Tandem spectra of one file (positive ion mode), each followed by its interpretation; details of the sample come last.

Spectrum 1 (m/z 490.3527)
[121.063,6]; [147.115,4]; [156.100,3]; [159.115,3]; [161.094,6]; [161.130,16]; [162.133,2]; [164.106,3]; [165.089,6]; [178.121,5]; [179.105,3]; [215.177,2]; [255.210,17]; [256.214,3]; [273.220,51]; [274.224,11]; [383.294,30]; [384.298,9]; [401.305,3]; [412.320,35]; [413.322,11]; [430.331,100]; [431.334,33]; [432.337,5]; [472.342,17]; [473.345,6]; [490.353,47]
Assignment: C29H48NO5+; most likely C29H47NO5 as [M+H]+. No structure assigned. tR 242 s.
Structure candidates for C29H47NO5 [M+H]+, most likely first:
CC(=O)OC1CC(CO)CNC12OC1CC3C4CCC5CC(O)CCC5(C)C4CCC3(C)C1C2C (in silico) 0.15
CC(=O)OC1CCC2(C)C(CCC3C2CCC2(C)C3CC3OC4(NCC(CO)CC4O)C(C)C32)C1 (in silico) 0.03
other 0.82
Annotated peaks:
490.353: C29H48NO5+ (precursor)
472.342: C29H46NO4+ (loss of H2O)
430.331: C27H44NO3+ (loss of C2H4O2)
412.320: C27H42NO2+ (loss of C2H6O3)
383.294: C26H39O2+
273.220: C19H29O+
255.210: C19H27+
178.121: C11H16NO+
165.089: C10H13O2+
161.130: C12H17+
161.094: C11H13O+
147.115: C11H15+
121.063: C8H9O+

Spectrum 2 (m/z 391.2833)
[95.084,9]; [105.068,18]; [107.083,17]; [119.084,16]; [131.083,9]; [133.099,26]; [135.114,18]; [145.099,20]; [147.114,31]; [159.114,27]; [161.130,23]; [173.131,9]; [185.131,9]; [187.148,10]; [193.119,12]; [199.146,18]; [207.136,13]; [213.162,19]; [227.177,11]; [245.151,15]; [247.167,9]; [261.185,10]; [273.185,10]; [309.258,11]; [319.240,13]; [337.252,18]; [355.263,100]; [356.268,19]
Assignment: C24H39O4+; most likely C24H38O4 as [M+H]+. No structure assigned. tR 243 s.
Structure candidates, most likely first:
CC(CCC(=O)O)C1CCC2C3CC(=O)C4CC(O)CCC4(C)C3CCC12C as [M+H]+ 0.16
3beta,7beta-Dihydroxychol-5-en-24-oic Acid, CC(CCC(=O)O)C1CCC2C3C(O)C=C4CC(O)CCC4(C)C3CCC12C as [M+H]+ 0.06
Muricholic acid, CC(CCC(=O)O)C1CCC2C3C(O)C(O)C4CC(O)CCC4(C)C3CCC12C as [M+H-H2O]+ 0.04
12alpha-hydroxy-3-oxo-5beta-cholan-24-oate, CC(CCC(=O)O)C1CCC2C3CCC4CC(=O)CCC4(C)C3CC(O)C12C as [M+H]+ 0.04
other 0.70
Annotated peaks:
355.263: C24H35O2+ (loss of 2 H2O)
337.252: C24H33O+ (loss of 3 H2O)
319.240: C24H31+ (loss of H8O4)
309.258: C23H33+ (loss of CH6O4)
261.185: C17H25O2+
247.167: C16H23O2+
245.151: C16H21O2+
227.177: C17H23+
213.162: C16H21+
207.136: C13H19O2+
199.146: C15H19+
193.119: C12H17O2+
187.148: C14H19+
185.131: C14H17+
173.131: C13H17+
161.130: C12H17+
159.114: C12H15+
147.114: C11H15+
145.099: C11H13+
135.114: C10H15+
133.099: C10H13+
131.083: C10H11+
119.084: C9H11+
107.083: C8H11+
105.068: C8H9+
95.084: C7H11+

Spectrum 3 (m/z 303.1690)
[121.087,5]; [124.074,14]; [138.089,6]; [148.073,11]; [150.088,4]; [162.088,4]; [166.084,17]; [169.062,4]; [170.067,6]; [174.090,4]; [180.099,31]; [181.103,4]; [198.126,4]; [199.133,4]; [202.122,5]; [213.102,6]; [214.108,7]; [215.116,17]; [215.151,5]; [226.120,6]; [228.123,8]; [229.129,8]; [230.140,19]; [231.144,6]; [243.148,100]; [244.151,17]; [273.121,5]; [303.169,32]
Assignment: Ion formula C17H23N2O3+; adduct and structure open. tR 248 s.
Annotated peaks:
303.169: C17H23N2O3+ (precursor)
273.121: C15H17N2O3+ (loss of C2H6)
243.148: C15H19N2O+ (loss of C2H4O2)
229.129: C14H17N2O+ (loss of C3H6O2)
226.120: C15H16NO+ (loss of C2H7NO2)
215.151: C14H19N2+ (loss of C3H4O3)
215.116: C13H15N2O+ (loss of C4H8O2)
213.102: C13H13N2O+ (loss of C4H10O2)
202.122: C13H16NO+
198.126: C14H16N+
180.099: C10H14NO2+
169.062: C12H9O+
166.084: C9H12NO2+
138.089: C8H12NO+
124.074: C7H10NO+

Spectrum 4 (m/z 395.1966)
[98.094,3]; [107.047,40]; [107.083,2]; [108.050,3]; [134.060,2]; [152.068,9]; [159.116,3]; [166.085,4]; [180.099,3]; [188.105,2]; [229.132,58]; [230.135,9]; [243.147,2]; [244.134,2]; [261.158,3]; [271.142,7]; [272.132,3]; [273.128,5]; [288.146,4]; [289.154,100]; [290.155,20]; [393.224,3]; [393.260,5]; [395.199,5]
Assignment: C23H27N2O4+; most likely C23H26N2O4 as [M+H]+. No structure assigned. tR 257 s.
Annotated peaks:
271.142: C16H19N2O2+
229.132: C14H17N2O+
152.068: C8H10NO2+
107.047: C7H7O+

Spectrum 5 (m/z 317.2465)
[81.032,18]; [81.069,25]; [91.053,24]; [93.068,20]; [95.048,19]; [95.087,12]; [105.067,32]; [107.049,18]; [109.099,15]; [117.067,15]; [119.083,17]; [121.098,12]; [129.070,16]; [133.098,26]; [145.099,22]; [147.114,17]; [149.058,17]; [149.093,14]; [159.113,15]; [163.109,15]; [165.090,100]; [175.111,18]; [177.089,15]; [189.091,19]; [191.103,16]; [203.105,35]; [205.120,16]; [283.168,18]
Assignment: Ion formula C21H33O2+; adduct and structure open. tR 268 s.
Annotated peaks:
205.120: C13H17O2+
203.105: C13H15O2+
191.103: C12H15O2+
189.091: C12H13O2+
177.089: C11H13O2+
175.111: C12H15O+
165.090: C10H13O2+
163.109: C11H15O+
149.058: C9H9O2+
145.099: C11H13+
119.083: C9H11+
107.049: C7H7O+
105.067: C8H9+
95.048: C6H7O+
93.068: C7H9+
91.053: C7H7+
81.069: C6H9+
81.032: C5H5O+

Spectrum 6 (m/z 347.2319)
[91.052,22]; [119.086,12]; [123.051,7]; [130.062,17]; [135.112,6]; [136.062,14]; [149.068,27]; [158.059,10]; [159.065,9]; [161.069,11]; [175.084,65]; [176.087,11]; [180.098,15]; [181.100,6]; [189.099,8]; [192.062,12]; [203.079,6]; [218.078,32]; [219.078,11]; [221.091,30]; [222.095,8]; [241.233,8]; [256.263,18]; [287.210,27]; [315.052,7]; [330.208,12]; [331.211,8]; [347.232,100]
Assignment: C20H31N2O3+; most likely C20H30N2O3 as [M+H]+. No structure assigned. tR 272 s.
Annotated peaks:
347.232: C20H31N2O3+ (precursor)
287.210: C18H27N2O+ (loss of C2H4O2)
221.091: C11H13N2O3+
218.078: C12H12NO3+
203.079: C11H11N2O2+
192.062: C10H10NO3+
189.099: C11H13N2O+
175.084: C10H11N2O+
161.069: C9H9N2O+
158.059: C10H8NO+
135.112: C5H15N2O2+
119.086: C9H11+

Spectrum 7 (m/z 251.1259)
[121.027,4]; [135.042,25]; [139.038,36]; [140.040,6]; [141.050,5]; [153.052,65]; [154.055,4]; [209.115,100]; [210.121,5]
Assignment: Ion formula C14H19O4+; adduct and structure open. May be an in-source fragment. tR 280 s.
Annotated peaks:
209.115: C12H17O3+ (loss of C2H2O)
153.052: C8H9O3+ (loss of C6H10O)
139.038: C7H7O3+
135.042: C8H7O2+

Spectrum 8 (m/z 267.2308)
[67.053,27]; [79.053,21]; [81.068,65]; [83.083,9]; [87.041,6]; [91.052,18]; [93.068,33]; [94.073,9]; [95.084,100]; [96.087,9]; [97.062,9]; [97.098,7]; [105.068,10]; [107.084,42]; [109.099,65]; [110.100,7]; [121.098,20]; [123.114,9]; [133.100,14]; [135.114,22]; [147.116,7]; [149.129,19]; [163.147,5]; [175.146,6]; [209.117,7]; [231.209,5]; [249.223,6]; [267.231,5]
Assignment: Ion formula C17H31O2+; adduct and structure open. tR 295 s.
Annotated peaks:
267.231: C17H31O2+ (precursor)
231.209: C17H27+ (loss of 2 H2O)
163.147: C12H19+
135.114: C10H15+
133.100: C10H13+
109.099: C8H13+
107.084: C8H11+
105.068: C8H9+
97.062: C6H9O+
95.084: C7H11+
93.068: C7H9+
91.052: C7H7+
81.068: C6H9+
79.053: C6H7+
67.053: C5H7+

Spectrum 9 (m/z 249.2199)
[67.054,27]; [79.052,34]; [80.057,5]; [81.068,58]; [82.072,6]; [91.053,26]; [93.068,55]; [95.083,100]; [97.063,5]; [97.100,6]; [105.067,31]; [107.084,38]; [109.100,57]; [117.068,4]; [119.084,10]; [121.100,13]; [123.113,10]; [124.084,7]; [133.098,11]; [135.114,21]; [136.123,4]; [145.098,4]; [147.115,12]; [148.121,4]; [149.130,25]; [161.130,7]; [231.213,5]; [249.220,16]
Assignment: Ion formula C17H29O+; adduct and structure open. tR 295 s.
Annotated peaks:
249.220: C17H29O+ (precursor)
161.130: C12H17+ (loss of C5H12O)
149.130: C11H17+
147.115: C11H15+
121.100: C9H13+
119.084: C9H11+
109.100: C8H13+
107.084: C8H11+
97.100: C7H13+
97.063: C6H9O+
95.083: C7H11+
93.068: C7H9+
91.053: C7H7+
81.068: C6H9+
79.052: C6H7+
67.054: C5H7+

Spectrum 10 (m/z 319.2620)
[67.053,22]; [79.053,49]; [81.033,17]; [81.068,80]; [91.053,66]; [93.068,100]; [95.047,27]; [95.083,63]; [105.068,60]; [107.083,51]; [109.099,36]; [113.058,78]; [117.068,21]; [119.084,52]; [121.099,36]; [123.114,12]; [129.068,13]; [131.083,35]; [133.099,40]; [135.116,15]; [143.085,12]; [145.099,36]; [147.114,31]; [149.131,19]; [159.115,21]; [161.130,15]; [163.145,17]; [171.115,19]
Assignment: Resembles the [M+H]+ spectrum of *OCC1CO1 with * = one 20:4 acyl chain (m/z 361.2737); the precursor differs by -C2H2O. Ion C21H35O2+, neutral C21H34O2. The formula is firmer than the structure. tR 308 s.
Annotated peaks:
171.115: C13H15+
163.145: C12H19+
161.130: C12H17+
159.115: C12H15+
147.114: C11H15+
145.099: C11H13+
143.085: C11H11+
135.116: C10H15+
133.099: C10H13+
131.083: C10H11+
129.068: C10H9+
121.099: C9H13+
119.084: C9H11+
117.068: C9H9+
109.099: C8H13+
107.083: C8H11+
105.068: C8H9+
95.083: C7H11+
95.047: C6H7O+
93.068: C7H9+
91.053: C7H7+
81.068: C6H9+
79.053: C6H7+
67.053: C5H7+

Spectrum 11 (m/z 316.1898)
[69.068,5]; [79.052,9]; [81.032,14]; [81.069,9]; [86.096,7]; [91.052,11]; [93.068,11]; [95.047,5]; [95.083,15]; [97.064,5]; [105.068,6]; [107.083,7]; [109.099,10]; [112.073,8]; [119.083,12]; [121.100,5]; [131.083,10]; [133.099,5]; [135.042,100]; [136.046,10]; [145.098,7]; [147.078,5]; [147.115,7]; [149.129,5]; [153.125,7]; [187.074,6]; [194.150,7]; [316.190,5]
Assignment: Ion formula C19H26NO3+; adduct and structure open. tR 314 s.
Annotated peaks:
316.190: C19H26NO3+ (precursor)
194.150: C12H20NO+
187.074: C12H11O2+
153.125: C10H17O+
147.115: C11H15+
147.078: C10H11O+
135.042: C8H7O2+
133.099: C10H13+
121.100: C9H13+
119.083: C9H11+
112.073: C6H10NO+
109.099: C8H13+
107.083: C8H11+
105.068: C8H9+
97.064: C6H9O+
95.047: C6H7O+
93.068: C7H9+
91.052: C7H7+
86.096: C5H12N+
81.069: C6H9+
81.032: C5H5O+
69.068: C5H9+

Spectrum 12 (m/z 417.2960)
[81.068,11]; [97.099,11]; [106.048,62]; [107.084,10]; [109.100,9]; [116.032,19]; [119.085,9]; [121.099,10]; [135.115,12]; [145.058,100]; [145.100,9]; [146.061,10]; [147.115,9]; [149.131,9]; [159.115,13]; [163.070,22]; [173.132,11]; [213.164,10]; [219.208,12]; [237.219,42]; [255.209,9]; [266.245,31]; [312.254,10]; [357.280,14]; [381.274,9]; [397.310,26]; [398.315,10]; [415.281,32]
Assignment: C21H41N2O6+; most likely C21H40N2O6 as [M+H]+. No structure assigned. Likely class: Carboxylic acids and derivatives. tR 319 s.
Structure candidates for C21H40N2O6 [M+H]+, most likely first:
CCCCCCCCCCCCCC(O)CC(=O)NCC(=O)NC(CO)C(=O)O (in silico) 0.13
CC(C)CCCCCCCCCCC(O)CC(=O)NCC(=O)NC(CO)C(=O)O (in silico) 0.07
other 0.80
Annotated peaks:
381.274: C21H37N2O4+ (loss of 2 H2O)
266.245: C17H32NO+
255.209: C19H27+
237.219: C16H29O+
219.208: C16H27+
213.164: C16H21+
173.132: C13H17+
163.070: C5H11N2O4+
159.115: C12H15+
149.131: C11H17+
147.115: C11H15+
145.100: C11H13+
145.058: C5H9N2O3+
135.115: C10H15+
121.099: C9H13+
119.085: C9H11+
116.032: C4H6NO3+
109.100: C8H13+
107.084: C8H11+
106.048: C3H8NO3+
97.099: C7H13+
81.068: C6H9+

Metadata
Organism or sample type: Homo sapiens
Mass spectrometer: maXis
Method: positive polarity, maXis Q-TOF
Material: homogenized human fecal material
Project: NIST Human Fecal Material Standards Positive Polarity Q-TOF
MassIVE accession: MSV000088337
